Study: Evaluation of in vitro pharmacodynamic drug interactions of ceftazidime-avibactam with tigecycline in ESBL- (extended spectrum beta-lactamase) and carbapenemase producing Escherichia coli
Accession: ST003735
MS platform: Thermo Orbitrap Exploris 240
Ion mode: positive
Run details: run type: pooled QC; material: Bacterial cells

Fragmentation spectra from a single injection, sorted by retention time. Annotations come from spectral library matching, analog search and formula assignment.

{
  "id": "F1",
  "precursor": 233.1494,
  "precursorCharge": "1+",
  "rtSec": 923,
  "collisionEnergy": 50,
  "data": [[56.049, 0.30, "C3H6N+ (C7H15NO4 lost)"], [74.060, 1.00, "C3H8NO+ (C7H13NO3 lost)"], [86.096, 0.75, "C5H12N+ (C5H9NO4 lost)"], [116.065, 0.14]]
}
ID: C10H21N2O4+; most likely C10H20N2O4 as [M+H]+. No structure assigned. Class: Carboxylic acids and derivatives.
Candidates for C10H20N2O4 [M+H]+, with the chance of each: 0.11 Threonylleucine, CC(C)CC(NC(=O)C(N)C(C)O)C(=O)O; 0.05 Thr-Ile, CCC(C)C(NC(=O)C(N)C(C)O)C(=O)O; 0.84 something else

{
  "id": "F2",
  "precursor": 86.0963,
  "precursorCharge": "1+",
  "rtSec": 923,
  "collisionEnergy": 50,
  "data": [[41.039, 0.05, "C3H5+ (C2H7N lost)"], [42.034, 0.01, "C2H4N+ (C3H8 lost)"], [43.054, 0.04, "C3H7+ (C2H5N lost)"], [44.049, 0.19, "C2H6N+ (C3H6 lost)"], [57.057, 0.01], [58.065, 0.01, "C3H8N+ (C2H4 lost)"], [69.033, 0.01], [69.070, 0.09, "C5H9+ (NH3 lost)"], [86.096, 1.00, "C5H12N+ precursor"]]
}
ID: Ion formula C5H12N+; adduct and structure open. Possibly formed in the source.

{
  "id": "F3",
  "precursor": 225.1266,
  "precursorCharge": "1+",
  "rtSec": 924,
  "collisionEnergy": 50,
  "data": [[58.065, 1.00, "C3H8N+ (C5H13NO3S lost)"], [70.065, 0.14, "C4H8N+ (C4H13NO3S lost)"], [84.045, 0.37, "C4H6NO+ (C4H15NO2S lost)"], [84.081, 0.11, "C5H10N+ (C3H11NO3S lost)"], [86.097, 0.17, "C5H12N+ (C3H9NO3S lost)"], [131.939, 0.12], [168.069, 0.46, "C5H14NO3S+ (C3H7N lost)"], [225.126, 0.18, "C8H21N2O3S+ precursor"]]
}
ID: Ion formula C8H21N2O3S+; adduct and structure open. Class: Organic sulfonic acids and derivatives.
Candidates for C8H21N2O3S [M]+, with the chance of each: 0.30 3-aminopropyl-dimethyl-(3-sulfopropyl)azanium, C[N+](C)(CCCN)CCCS(=O)(=O)O; 0.70 something else

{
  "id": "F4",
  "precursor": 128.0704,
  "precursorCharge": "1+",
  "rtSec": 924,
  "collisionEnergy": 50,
  "data": [[54.941, 0.04], [55.054, 0.28, "C4H7+ (C2H3NO2 lost)"], [70.065, 0.08, "C4H8N+ (C2H2O2 lost)"], [77.997, 0.05], [82.065, 1.00, "C5H8N+ (CH2O2 lost)"], [100.075, 0.11, "C5H10NO+ (CO lost)"], [114.040, 0.04], [128.070, 0.36, "C6H10NO2+ precursor"]]
}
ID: Ion formula C6H10NO2+; adduct and structure open.

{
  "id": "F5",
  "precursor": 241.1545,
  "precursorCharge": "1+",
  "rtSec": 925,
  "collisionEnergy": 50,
  "data": [[70.065, 0.92, "C4H8N+ (C8H13NO3 lost)"], [82.065, 0.63, "C5H8N+ (C7H13NO3 lost)"], [94.070, 0.39], [133.086, 0.33], [195.150, 1.00, "C11H19N2O+ (CH2O2 lost)"]]
}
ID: Ion formula C12H21N2O3+; adduct and structure open.
Candidates for C12H20N2O3 [M+H]+, with the chance of each: 0.10 CC=C1CNC1C(=O)NC(C(=O)O)C(C)CC (in silico); 0.90 something else

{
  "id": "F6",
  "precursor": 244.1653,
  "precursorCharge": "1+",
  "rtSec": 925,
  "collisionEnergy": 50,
  "data": [[70.065, 1.00, "C4H8N+ (C7H14N2O3 lost)"], [82.056, 0.08], [84.081, 0.38, "C5H10N+ (C6H12N2O3 lost)"], [147.113, 0.10, "C6H15N2O2+ (C5H7NO lost)"], [209.086, 0.08]]
}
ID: C11H22N3O3+; most likely C11H21N3O3 as [M+H]+. No structure assigned.

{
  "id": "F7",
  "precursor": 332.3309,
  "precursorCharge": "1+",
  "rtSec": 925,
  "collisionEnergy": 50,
  "data": [[58.065, 0.36, "C3H8N+"], [82.882, 0.02], [84.081, 0.05, "C5H10N+"], [91.054, 1.00, "C7H7+"], [240.268, 0.20, "C16H34N+ (C7H8 lost)"], [332.331, 0.35, "C23H42N+ precursor"]]
}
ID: Ion formula C23H42N+; adduct and structure open.

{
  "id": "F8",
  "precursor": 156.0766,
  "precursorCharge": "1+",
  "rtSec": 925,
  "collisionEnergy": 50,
  "data": [[62.955, 0.03], [82.053, 0.06], [83.060, 0.12, "C4H7N2+ (*Cc1cnc[nH]1)"], [93.045, 0.11, "C5H5N2+ (CH5NO2 lost)"], [95.060, 0.09, "C5H7N2+ (CH3NO2 lost)"], [110.071, 1.00, "C5H8N3+ histidine immonium"], [156.076, 0.08, "C6H10N3O2+ precursor"]]
}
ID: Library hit: histidine; C6H9N3O2; [M+H]+; c1nc[nH]c1CC(N)C(=O)O.
